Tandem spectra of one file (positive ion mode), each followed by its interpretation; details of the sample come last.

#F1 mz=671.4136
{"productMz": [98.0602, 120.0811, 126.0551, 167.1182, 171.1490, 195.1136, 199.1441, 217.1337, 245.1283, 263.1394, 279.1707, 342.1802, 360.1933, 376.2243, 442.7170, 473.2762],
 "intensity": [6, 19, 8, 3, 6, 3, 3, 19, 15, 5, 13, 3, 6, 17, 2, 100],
 "assignment": ["C5H8NO+", "C8H10N+", "C6H8NO2+", "", "C9H19N2O+", "", "", "C13H17N2O+", "C14H17N2O2+", "C14H19N2O3+", "C15H23N2O3+", "", "C19H26N3O4+", "C20H30N3O4+", "", "C25H37N4O5+"]}
Likely formula C35H54N6O7 ([M+H]+, ion C35H55N6O7+). Class: Polypeptides. tR 189 s.
Possible structures for C35H54N6O7 [M+H]+ (probability): CC(C)CC(NC(=O)C(Cc1ccccc1)NC(=O)C1CCCN1C(=O)C1CCCN1C(=O)C(NC(=O)C(N)C(C)C)C(C)C)C(=O)O 47%; CCC(C)C(NC(=O)C(Cc1ccccc1)NC(=O)C1CCCN1C(=O)C1CCCN1C(=O)C(NC(=O)C(N)C(C)C)C(C)C)C(=O)O (in silico) 3%; none of these 50%

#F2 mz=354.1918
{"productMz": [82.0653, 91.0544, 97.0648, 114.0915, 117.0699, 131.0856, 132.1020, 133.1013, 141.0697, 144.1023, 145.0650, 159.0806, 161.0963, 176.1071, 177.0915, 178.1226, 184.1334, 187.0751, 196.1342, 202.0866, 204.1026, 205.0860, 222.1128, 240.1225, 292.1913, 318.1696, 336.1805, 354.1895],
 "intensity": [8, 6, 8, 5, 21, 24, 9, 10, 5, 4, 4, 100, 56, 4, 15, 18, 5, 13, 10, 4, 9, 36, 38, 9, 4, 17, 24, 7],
 "assignment": ["C5H8N+", "C7H7+", "C6H9O+", "C6H12NO+", "C9H9+", "C10H11+", "C6H14NO2+", "C10H13+", "C11H9+", "", "", "C11H11O+", "C11H13O+", "C11H14NO+", "C11H13O2+", "C11H16NO+", "C10H18NO2+", "C12H11O2+", "C11H18NO2+", "", "C12H14NO2+", "C12H13O3+", "C12H16NO3+", "C12H18NO4+", "C17H26NO3+", "C18H24NO4+", "C18H26NO5+", "C18H28NO6+ (precursor)"]}
Likely formula C18H27NO6 ([M+H]+, ion C18H28NO6+). tR 190 s.

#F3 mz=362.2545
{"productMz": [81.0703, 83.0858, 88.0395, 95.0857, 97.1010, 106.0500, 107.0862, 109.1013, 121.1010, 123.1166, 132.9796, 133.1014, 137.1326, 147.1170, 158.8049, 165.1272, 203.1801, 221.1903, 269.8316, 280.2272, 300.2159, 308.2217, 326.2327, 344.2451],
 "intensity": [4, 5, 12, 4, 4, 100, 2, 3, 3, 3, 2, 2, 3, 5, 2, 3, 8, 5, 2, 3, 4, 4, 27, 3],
 "assignment": ["C6H9+", "C6H11+", "C3H6NO2+", "", "C7H13+", "C3H8NO3+", "", "", "", "", "", "", "", "C11H15+", "", "", "C15H23+", "C15H25O+", "", "", "", "", "C18H32NO4+", ""]}
Likely formula C18H35NO6 ([M+H]+, ion C18H36NO6+). tR 192 s.

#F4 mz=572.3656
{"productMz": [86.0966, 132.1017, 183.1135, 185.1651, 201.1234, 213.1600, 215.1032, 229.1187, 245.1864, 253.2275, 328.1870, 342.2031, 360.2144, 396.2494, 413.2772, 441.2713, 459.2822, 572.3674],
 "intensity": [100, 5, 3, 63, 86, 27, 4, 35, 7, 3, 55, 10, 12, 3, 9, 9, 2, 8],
 "assignment": ["C5H12N+", "C6H14NO2+", "", "C10H21N2O+", "C9H17N2O3+", "C11H21N2O2+", "", "C10H17N2O4+", "C12H25N2O3+", "", "C15H26N3O5+", "C16H28N3O5+", "C16H30N3O6+", "", "C20H37N4O5+", "C21H37N4O6+", "", "C27H50N5O8+ (precursor)"]}
Likely formula C27H49N5O8 ([M+H]+, ion C27H50N5O8+). tR 209 s.

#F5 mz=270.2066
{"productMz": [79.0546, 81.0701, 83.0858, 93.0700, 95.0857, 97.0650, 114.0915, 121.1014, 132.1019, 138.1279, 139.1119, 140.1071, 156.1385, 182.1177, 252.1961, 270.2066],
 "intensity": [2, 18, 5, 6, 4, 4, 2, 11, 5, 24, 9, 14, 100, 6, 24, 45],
 "assignment": ["", "C6H9+", "C6H11+", "C7H9+", "C7H11+", "", "", "C9H13+", "C6H14NO2+", "C9H16N+", "C9H15O+", "C8H14NO+", "C9H18NO+", "C10H16NO2+", "C15H26NO2+", "C15H28NO3+ (precursor)"]}
Likely formula C15H27NO3 ([M+H]+, ion C15H28NO3+). tR 211 s.

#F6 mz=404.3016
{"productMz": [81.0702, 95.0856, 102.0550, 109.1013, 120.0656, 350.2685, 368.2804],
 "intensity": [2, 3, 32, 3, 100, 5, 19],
 "assignment": ["", "", "C4H8NO2+", "", "C4H10NO3+", "C21H36NO3+", "C21H38NO4+"]}
Likely formula C21H41NO6 ([M+H]+, ion C21H42NO6+). tR 220 s.

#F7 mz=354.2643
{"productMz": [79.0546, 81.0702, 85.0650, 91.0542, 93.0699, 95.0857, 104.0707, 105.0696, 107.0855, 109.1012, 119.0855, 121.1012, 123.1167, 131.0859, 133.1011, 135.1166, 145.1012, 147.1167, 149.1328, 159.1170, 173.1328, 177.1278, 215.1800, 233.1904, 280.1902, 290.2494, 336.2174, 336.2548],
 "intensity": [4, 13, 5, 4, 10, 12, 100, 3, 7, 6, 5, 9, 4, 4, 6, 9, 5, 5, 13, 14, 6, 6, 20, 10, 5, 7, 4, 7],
 "assignment": ["", "C6H9+", "C5H9O+", "C7H7+", "C7H9+", "C7H11+", "C4H10NO2+", "", "C8H11+", "C8H13+", "C9H11+", "C9H13+", "C9H15+", "", "C10H13+", "C10H15+", "C11H13+", "C11H15+", "C11H17+", "C12H15+", "C13H17+", "C12H17O+", "", "C16H25O+", "C16H26NO3+", "C19H32NO+", "", "C20H34NO3+"]}
Likely formula C20H35NO4 ([M+H]+, ion C20H36NO4+). Class: Carboxylic acids and derivatives. tR 221 s.

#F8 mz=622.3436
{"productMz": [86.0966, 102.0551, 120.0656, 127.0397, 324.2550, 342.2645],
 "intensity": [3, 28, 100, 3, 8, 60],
 "assignment": ["", "C4H8NO2+", "C4H10NO3+", "", "C19H34NO3+", "C19H36NO4+"]}
Likely formula C29H51NO13 ([M+H]+, ion C29H52NO13+). tR 225 s.

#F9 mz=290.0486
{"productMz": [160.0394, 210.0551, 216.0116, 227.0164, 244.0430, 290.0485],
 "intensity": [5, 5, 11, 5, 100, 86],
 "assignment": ["C9H6NO2+", "C13H8NO2+", "C11H6NO2S+", "C13H7O2S+", "C13H10NO2S+", "C14H12NO4S+ (precursor)"]}
Likely formula C14H11NO4S ([M+H]+, ion C14H12NO4S+). tR 225 s.

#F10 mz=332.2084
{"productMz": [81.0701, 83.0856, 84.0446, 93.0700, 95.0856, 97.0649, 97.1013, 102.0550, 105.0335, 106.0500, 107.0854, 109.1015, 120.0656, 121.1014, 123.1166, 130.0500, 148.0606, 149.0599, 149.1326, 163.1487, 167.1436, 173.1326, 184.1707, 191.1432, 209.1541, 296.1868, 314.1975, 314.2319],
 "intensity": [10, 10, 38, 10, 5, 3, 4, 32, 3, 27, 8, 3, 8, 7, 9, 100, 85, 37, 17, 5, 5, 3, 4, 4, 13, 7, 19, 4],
 "assignment": ["C6H9+", "C6H11+", "C4H6NO+", "C7H9+", "C7H11+", "", "C7H13+", "C4H8NO2+", "", "C3H8NO3+", "C8H11+", "", "C4H10NO3+", "C9H13+", "C9H15+", "C5H8NO3+", "C5H10NO4+", "C9H9O2+", "C11H17+", "C12H19+", "C11H19O+", "", "", "C13H19O+", "C13H21O2+", "C16H26NO4+", "C16H28NO5+", ""]}
Likely formula C16H29NO6 ([M+H]+, ion C16H30NO6+). Class: Carboxylic acids and derivatives. tR 226 s.
Possible structures for C16H29NO6 [M+H]+ (probability): 3-hydroxyundecanoyl glutamic acid, CCCCCCCCC(O)CC(=O)NC(CCC(=O)O)C(=O)O (in silico) 12%; none of these 88%

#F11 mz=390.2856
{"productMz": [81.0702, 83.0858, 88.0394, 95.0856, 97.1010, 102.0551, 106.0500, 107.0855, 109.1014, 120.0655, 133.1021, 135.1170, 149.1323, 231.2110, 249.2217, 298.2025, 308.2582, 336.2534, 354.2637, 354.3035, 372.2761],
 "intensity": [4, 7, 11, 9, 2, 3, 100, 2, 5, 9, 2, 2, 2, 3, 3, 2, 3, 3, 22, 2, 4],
 "assignment": ["", "C6H11+", "C3H6NO2+", "C7H11+", "", "", "C3H8NO3+", "", "C8H13+", "C4H10NO3+", "", "", "", "", "", "", "", "", "C20H36NO4+", "", ""]}
Likely formula C20H39NO6 ([M+H]+, ion C20H40NO6+). tR 226 s.

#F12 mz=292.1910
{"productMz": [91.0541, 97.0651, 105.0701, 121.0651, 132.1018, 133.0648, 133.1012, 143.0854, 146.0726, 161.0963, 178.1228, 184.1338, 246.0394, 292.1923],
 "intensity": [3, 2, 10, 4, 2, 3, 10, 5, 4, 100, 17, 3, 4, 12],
 "assignment": ["", "", "C8H9+", "C8H9O+", "", "", "C10H13+", "C11H11+", "", "C11H13O+", "C11H16NO+", "", "", "C17H26NO3+ (precursor)"]}
Likely formula C17H25NO3 ([M+H]+, ion C17H26NO3+). tR 227 s.

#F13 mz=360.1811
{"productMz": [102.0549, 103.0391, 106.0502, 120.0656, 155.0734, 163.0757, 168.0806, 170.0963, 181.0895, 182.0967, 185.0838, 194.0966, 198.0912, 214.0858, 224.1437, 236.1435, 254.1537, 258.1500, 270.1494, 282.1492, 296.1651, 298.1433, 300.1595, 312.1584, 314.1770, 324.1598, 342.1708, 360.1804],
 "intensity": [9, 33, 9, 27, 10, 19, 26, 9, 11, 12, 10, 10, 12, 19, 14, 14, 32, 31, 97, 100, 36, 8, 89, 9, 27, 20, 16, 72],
 "assignment": ["C4H8NO2+", "C4H7O3+", "C3H8NO3+", "C4H10NO3+", "C11H9N+•", "C10H11O2+", "C12H10N+", "C12H12N+", "C13H11N+•", "C13H12N+", "", "C14H12N+", "C13H12NO+", "C13H12NO2+", "C16H18N+", "C17H18N+", "C17H20NO+", "C16H20NO2+", "C17H20NO2+", "C18H20NO2+", "C19H22NO2+", "C18H20NO3+", "C18H22NO3+", "C19H22NO3+", "C19H24NO3+", "C20H22NO3+", "C20H24NO4+", "C20H26NO5+ (precursor)"]}
Likely formula C20H25NO5 ([M+H]+, ion C20H26NO5+). tR 230 s.

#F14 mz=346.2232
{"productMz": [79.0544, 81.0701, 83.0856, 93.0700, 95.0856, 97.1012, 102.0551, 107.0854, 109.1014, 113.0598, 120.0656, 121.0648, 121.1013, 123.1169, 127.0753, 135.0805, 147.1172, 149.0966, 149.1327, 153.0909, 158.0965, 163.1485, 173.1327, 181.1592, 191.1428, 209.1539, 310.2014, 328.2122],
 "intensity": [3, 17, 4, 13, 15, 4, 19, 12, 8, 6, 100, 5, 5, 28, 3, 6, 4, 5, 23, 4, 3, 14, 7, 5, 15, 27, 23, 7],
 "assignment": ["", "C6H9+", "C6H11+", "C7H9+", "C7H11+", "C7H13+", "C4H8NO2+", "C8H11+", "C8H13+", "C6H9O2+", "C4H10NO3+", "C8H9O+", "C9H13+", "C9H15+", "", "C9H11O+", "C11H15+", "C10H13O+", "C11H17+", "C9H13O2+", "", "C12H19+", "C13H17+", "C12H21O+", "", "C13H21O2+", "C17H28NO4+", "C17H30NO5+"]}
Likely formula C17H31NO6 ([M+H]+, ion C17H32NO6+). tR 231 s.

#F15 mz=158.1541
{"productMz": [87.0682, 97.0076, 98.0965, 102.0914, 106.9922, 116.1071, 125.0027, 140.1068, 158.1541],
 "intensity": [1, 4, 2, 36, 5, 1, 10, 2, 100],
 "assignment": ["", "", "C6H12N+", "C5H12NO+", "", "", "", "", "C9H20NO+ (precursor)"]}
Composition C9H20NO+; not identified further. tR 243 s.

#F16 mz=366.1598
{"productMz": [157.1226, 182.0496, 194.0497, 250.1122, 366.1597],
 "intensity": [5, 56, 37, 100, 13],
 "assignment": ["C9H17O2+", "C6H8N5S+", "C7H8N5S+", "C11H16N5S+", "C16H24N5O3S+ (precursor)"]}
Likely formula C16H23N5O3S ([M+H]+, ion C16H24N5O3S+). Class: Purine nucleosides. tR 244 s.
Possible structures for C16H23N5O3S [M+H]+ (probability): CSc1nc(NCC=C(C)C)c2ncn(C3CC(O)C(CO)O3)c2n1 (in silico) 19%; none of these 81%

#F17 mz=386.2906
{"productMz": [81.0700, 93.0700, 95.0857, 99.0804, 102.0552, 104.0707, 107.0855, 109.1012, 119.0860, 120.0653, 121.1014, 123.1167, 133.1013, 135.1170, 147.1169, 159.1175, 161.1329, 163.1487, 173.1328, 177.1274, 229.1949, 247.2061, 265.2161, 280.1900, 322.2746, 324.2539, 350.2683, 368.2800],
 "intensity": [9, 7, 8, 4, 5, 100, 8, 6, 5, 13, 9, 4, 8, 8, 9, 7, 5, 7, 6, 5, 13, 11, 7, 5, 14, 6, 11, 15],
 "assignment": ["C6H9+", "C7H9+", "C7H11+", "C6H11O+", "C4H8NO2+", "C4H10NO2+", "C8H11+", "C8H13+", "C9H11+", "C4H10NO3+", "C9H13+", "C9H15+", "C10H13+", "C10H15+", "C11H15+", "C12H15+", "C12H17+", "C12H19+", "C13H17+", "C12H17O+", "", "", "C17H29O2+", "", "C20H36NO2+", "C19H34NO3+", "C21H36NO3+", "C21H38NO4+"]}
Likely formula C21H39NO5 ([M+H]+, ion C21H40NO5+). tR 248 s.

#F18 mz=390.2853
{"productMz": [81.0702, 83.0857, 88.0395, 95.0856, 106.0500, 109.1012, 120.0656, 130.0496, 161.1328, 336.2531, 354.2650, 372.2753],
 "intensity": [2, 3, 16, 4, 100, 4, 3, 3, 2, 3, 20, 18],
 "assignment": ["", "", "C3H6NO2+", "C7H11+", "C3H8NO3+", "", "", "", "", "", "C20H36NO4+", "C20H38NO5+"]}
Likely formula C20H39NO6 ([M+H]+, ion C20H40NO6+). tR 250 s.

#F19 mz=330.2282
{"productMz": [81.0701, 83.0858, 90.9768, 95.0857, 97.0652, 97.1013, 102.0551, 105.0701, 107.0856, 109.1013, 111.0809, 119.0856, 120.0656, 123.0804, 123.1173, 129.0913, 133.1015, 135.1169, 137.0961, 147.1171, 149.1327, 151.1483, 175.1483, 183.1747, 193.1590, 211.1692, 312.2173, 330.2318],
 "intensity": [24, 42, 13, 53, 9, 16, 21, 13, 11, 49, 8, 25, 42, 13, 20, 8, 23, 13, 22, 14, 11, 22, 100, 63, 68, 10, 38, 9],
 "assignment": ["C6H9+", "C6H11+", "", "C7H11+", "C6H9O+", "C7H13+", "C4H8NO2+", "C8H9+", "C8H11+", "C8H13+", "C7H11O+", "C9H11+", "C4H10NO3+", "C8H11O+", "C9H15+", "C7H13O2+", "C10H13+", "C10H15+", "C9H13O+", "C11H15+", "C11H17+", "C11H19+", "C13H19+", "C12H23O+", "C13H21O+", "C13H23O2+", "C17H30NO4+", ""]}
Likely formula C17H31NO5 ([M+H]+, ion C17H32NO5+). tR 253 s.

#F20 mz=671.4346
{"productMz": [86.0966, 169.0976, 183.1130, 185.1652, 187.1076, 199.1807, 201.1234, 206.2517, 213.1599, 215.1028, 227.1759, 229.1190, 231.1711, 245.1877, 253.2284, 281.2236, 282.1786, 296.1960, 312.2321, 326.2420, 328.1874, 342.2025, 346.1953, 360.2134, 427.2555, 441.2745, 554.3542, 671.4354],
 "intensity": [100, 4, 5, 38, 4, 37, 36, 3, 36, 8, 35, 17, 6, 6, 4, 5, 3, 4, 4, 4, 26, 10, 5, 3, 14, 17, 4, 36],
 "assignment": ["C5H12N+", "C8H13N2O2+", "C9H15N2O2+", "C10H21N2O+", "", "C11H23N2O+", "C9H17N2O3+", "", "C11H21N2O2+", "C9H15N2O4+", "C12H23N2O2+", "", "C11H23N2O3+", "C12H25N2O3+", "C15H29N2O+", "C16H29N2O2+", "", "", "C21H30NO+", "", "C15H26N3O5+", "C16H28N3O5+", "C10H28N5O8+", "", "C20H35N4O6+", "C23H39NO7+•", "", "C32H59N6O9+ (precursor)"]}
Likely formula C32H58N6O9 ([M+H]+, ion C32H59N6O9+). Class: Polypeptides. tR 254 s.

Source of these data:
Organism or sample type: Bacillus subtilis
Mass spectrometer: Q Exactive
Study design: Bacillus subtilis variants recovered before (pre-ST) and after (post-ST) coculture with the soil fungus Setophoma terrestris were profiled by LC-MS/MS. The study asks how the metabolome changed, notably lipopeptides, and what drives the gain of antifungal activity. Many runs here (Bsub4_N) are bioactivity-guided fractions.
Dataset: Bacillus-Fungus interaction IV
